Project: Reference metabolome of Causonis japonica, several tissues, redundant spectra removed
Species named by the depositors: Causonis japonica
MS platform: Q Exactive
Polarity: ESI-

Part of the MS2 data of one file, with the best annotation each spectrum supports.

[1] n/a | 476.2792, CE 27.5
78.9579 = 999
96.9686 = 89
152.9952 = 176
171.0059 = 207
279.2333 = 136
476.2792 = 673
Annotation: [M-H]- of LPE 18:2, C23H44NO7P (rule-based lipid annotation).

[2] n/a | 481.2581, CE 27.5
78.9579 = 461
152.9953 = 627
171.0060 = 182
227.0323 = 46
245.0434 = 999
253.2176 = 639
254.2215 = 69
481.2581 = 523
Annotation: Lipid: LPG 16:1 (C22H43O9P, [M-H]-). Double-bond position and branching are not determined.

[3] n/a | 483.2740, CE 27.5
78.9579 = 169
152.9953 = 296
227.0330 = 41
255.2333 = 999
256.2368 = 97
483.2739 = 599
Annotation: Level 3: LPG 16:0 | C22H45O9P | [M-H]-. The spectrum gives chain length, not branching or attachment site.

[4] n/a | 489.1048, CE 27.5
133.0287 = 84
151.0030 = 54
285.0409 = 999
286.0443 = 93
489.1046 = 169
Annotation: Ion C23H21O12-, likely [M-H]- of C23H22O12; structure open. Likely class: Flavonoids. Estimated probability 0.99.

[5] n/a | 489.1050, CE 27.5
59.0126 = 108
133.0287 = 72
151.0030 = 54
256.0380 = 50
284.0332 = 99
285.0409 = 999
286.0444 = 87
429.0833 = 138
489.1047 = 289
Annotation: Assigned ions: 429.0833 C21H17O10-, 285.0409 C15H9O6-. The ion is C23H21O12-. Likely class: Flavonoids. Estimated probability 1.00.

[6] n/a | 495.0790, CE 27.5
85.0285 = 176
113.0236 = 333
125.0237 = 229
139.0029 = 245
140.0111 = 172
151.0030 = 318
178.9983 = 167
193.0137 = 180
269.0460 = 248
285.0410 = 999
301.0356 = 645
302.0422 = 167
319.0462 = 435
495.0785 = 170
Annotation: Ion C21H19O14-, likely [M-H]- of C21H20O14; structure open. Estimated probability 0.99.

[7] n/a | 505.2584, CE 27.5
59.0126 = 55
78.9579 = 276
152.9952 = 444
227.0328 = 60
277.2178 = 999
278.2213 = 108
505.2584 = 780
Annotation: Lipid: LPG 18:3 (C24H43O9P, [M-H]-). The chain is known only by its carbons and double bonds.

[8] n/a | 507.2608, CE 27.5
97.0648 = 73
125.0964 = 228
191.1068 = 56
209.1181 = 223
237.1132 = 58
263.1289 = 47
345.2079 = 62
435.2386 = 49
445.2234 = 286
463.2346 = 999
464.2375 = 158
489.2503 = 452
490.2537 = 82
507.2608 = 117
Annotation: Ion C27H39O9-, likely [M-H]- of C27H40O9; structure open. Estimated probability 0.96.

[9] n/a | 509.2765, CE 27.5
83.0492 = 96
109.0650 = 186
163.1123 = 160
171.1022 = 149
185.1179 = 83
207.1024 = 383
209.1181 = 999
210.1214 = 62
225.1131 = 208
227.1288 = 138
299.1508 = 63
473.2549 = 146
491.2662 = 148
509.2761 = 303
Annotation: Fragments: 225.1131 C12H17O4-, 209.1181 C12H17O3-, 207.1024 C12H15O3-. Ion C27H41O9-, likely [M-H]- of C27H42O9; structure open. Estimated probability 0.98.

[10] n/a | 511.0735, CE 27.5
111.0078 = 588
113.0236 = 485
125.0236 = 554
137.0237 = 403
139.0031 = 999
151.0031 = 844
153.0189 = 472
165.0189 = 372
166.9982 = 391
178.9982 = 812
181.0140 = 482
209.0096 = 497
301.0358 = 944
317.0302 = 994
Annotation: Fragment formulas: 317.0302 C15H9O8-, 301.0358 C15H9O7-, 209.0096 C9H5O6-. Ion C21H19O15-, likely [M-H]- of C21H20O15; structure open. Estimated probability 0.97.

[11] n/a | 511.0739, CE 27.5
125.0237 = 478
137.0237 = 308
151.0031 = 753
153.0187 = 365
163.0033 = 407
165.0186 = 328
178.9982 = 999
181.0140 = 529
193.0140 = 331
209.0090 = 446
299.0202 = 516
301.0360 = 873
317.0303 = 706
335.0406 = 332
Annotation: Ion C21H19O15-, likely [M-H]- of C21H20O15; structure open. Estimated probability 0.99.

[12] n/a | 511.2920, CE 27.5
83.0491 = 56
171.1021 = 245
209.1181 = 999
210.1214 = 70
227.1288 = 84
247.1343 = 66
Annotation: Ion C27H43O9-, likely [M-H]- of C27H44O9; structure open. Likely class: Fatty Acyls. Estimated probability 0.94.

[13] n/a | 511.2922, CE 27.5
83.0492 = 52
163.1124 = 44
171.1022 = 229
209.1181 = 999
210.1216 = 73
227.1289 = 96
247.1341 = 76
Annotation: Peaks explained: 247.1341 C15H19O3-, 227.1289 C12H19O4-, 209.1181 C12H17O3-, 171.1022 C9H15O3-, 163.1124 C11H15O-. Ion C27H43O9-, likely [M-H]- of C27H44O9; structure open. Likely class: Fatty Acyls. Estimated probability 0.94.

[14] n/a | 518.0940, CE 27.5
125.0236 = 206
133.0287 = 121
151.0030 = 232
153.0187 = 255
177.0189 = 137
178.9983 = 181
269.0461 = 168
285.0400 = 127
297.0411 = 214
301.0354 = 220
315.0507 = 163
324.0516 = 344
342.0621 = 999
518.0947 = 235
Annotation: Ion C23H20NO13-, likely [M-H]- of C23H21NO13; structure open. Likely class: Flavonoids. Estimated probability 0.96.

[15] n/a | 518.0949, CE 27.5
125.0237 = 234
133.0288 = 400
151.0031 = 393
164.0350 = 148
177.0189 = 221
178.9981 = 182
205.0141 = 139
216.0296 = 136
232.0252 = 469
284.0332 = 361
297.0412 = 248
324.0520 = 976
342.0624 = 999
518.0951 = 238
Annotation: Ion C23H20NO13-, likely [M-H]- of C23H21NO13; structure open. Likely class: Flavonoids. Estimated probability 0.99.

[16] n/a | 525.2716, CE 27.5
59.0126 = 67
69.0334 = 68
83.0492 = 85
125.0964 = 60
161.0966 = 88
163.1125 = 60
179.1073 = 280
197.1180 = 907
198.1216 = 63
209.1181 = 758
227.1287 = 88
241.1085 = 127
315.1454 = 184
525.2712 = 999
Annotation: The ion is C27H41O10-. Estimated probability 1.00.

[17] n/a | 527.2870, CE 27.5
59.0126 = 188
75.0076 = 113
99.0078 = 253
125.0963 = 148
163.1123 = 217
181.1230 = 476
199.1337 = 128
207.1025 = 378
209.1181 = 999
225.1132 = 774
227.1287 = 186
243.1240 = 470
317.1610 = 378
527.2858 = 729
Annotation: The ion is C27H43O10-. Estimated probability 0.99.

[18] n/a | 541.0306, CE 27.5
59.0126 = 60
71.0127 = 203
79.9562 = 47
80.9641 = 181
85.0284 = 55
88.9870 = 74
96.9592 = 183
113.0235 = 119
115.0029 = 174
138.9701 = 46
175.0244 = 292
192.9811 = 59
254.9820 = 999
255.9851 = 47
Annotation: Peaks explained: 254.9820 C6H7O9S-, 175.0244 C6H7O6-. Ion C21H17O15S-, likely [M-H]- of C21H18O15S; structure open. Likely class: Flavonoids. Estimated probability 0.98.

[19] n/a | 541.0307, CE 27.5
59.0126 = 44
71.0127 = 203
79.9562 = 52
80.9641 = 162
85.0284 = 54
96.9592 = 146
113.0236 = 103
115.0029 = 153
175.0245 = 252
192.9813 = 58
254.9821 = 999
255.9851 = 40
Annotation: Ion C21H17O15S-, likely [M-H]- of C21H18O15S; structure open. Likely class: Flavonoids. Estimated probability 0.98.

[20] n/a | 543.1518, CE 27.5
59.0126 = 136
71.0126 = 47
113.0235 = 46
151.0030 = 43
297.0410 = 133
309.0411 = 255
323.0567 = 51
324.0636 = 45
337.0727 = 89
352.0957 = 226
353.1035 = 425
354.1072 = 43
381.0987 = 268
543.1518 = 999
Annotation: Assigned ions: 381.0987 C21H17O7-, 353.1035 C20H17O6-, 309.0411 C17H9O6-. Ion C27H27O12-, likely [M-H]- of C27H28O12; structure open. Estimated probability 0.98.

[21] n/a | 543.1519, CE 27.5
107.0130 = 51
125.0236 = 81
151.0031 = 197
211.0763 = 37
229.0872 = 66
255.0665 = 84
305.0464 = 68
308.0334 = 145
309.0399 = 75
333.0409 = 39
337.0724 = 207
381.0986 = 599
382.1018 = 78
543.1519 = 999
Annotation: Assigned ions: 381.0986 C21H17O7-, 337.0724 C19H13O6-, 255.0665 C15H11O4-, 229.0872 C14H13O3-, 211.0763 C14H11O2-. Ion C27H27O12-, likely [M-H]- of C27H28O12; structure open. Estimated probability 0.99.

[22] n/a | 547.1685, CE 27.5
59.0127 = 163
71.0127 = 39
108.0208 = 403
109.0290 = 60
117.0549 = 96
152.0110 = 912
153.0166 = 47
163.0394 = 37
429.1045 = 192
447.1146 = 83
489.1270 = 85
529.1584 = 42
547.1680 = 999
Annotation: Formula only (level 4): C23H23F3N8O5, [M-H]-.

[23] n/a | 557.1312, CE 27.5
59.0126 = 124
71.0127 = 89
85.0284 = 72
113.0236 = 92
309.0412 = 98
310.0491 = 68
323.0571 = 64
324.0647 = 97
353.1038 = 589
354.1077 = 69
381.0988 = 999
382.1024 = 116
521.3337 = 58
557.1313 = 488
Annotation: Ion C27H25O13-, likely [M-H]- of C27H26O13; structure open. Estimated probability 0.94.

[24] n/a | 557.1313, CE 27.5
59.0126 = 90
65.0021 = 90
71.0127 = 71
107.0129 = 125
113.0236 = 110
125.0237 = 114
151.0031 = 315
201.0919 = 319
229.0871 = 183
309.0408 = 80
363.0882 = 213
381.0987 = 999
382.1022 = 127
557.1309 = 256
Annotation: Ion C27H25O13-, likely [M-H]- of C27H26O13; structure open. Estimated probability 0.94.

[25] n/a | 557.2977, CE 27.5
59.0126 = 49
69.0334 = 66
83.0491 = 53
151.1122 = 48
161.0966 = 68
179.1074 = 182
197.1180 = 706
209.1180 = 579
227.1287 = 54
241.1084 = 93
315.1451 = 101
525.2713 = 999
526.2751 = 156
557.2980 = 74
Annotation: Ion C28H45O11-, likely [M-H]- of C28H46O11; structure open. Estimated probability 0.94.

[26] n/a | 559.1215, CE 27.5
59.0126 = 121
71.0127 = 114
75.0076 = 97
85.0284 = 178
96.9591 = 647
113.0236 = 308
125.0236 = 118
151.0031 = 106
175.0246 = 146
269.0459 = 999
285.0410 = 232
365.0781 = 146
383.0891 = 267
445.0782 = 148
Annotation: No confident match or formula.

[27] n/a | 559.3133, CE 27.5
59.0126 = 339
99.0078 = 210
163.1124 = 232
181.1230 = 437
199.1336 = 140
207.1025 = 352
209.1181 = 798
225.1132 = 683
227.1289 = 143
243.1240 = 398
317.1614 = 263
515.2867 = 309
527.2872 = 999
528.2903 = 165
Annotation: Ion C28H47O11-, likely [M-H]- of C28H48O11; structure open. Estimated probability 0.99.

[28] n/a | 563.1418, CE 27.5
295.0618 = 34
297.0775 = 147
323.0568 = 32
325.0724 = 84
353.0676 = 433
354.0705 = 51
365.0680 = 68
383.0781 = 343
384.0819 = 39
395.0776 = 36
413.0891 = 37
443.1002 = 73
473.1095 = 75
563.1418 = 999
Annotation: [M-H]- of C26H28O14: O=c1cc(-c2ccc(O)cc2)oc2c(C3OC(CO)C(O)C(O)C3O)c(O)c(C3OC(CO)C(O)C3O)c(O)c12, or an isomer much like it. Estimated probability 1.00.
Structure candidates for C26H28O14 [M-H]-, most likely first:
  Schaftoside, O=c1cc(-c2ccc(O)cc2)oc2c(C3OCC(O)C(O)C3O)c(O)c(C3OC(CO)C(O)C(O)C3O)c(O)c12 14%
  Isoschaftoside, O=c1cc(-c2ccc(O)cc2)oc2c(C3OC(CO)C(O)C(O)C3O)c(O)c(C3OCC(O)C(O)C3O)c(O)c12 11%
  Apigenin 6-C-glucoside 8-C-arabinoside, O=c1cc(-c2ccc(O)cc2)oc2c(C3OC(CO)C(O)C3O)c(O)c(C3OC(CO)C(O)C(O)C3O)c(O)c12 5%
  O=c1cc(-c2ccc(O)cc2)oc2c(C3OC(CO)C(O)C(O)C3O)c(O)c(C3OC(CO)C(O)C3O)c(O)c12 3%
  none of these 67%

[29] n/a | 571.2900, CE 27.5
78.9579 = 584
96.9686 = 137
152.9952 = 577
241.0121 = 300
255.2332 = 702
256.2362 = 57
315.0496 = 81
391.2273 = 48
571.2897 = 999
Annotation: lysophosphatidylinositol; LPI 16:0; C25H49O12P; [M-H]-. Branching and the place of the chain on the backbone are not determined.

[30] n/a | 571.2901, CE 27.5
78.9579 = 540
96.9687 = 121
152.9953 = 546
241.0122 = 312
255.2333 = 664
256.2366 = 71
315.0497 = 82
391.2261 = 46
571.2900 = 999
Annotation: Level 3: LPI 16:0 | C25H49O12P | [M-H]-. Branching and the place of the chain on the backbone are not determined.

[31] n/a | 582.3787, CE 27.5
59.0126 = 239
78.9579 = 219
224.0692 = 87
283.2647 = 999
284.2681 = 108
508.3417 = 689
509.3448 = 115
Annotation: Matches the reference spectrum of LPC 18:0: C26H54NO7P, ion [M+CH3COO]-. Branching and the place of the chain on the backbone are not determined. Belongs to lysophosphatidylcholine.

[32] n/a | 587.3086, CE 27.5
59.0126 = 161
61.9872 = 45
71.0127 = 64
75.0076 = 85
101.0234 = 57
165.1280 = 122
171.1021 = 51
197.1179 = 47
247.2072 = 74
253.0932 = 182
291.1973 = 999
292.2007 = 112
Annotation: The ion is C29H47O12-. Likely class: Fatty Acyls. Estimated probability 0.95.
Structure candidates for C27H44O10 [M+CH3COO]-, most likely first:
  CCC=CCC1C(=O)C=CC1CCCCCCCC(=O)OCC(O)COC1OC(CO)C(O)C(O)C1O 14%
  none of these 86%

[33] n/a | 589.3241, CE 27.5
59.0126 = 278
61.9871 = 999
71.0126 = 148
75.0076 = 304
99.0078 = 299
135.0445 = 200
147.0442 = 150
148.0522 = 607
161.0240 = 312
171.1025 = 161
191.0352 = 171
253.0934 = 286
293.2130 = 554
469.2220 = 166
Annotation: No annotation.
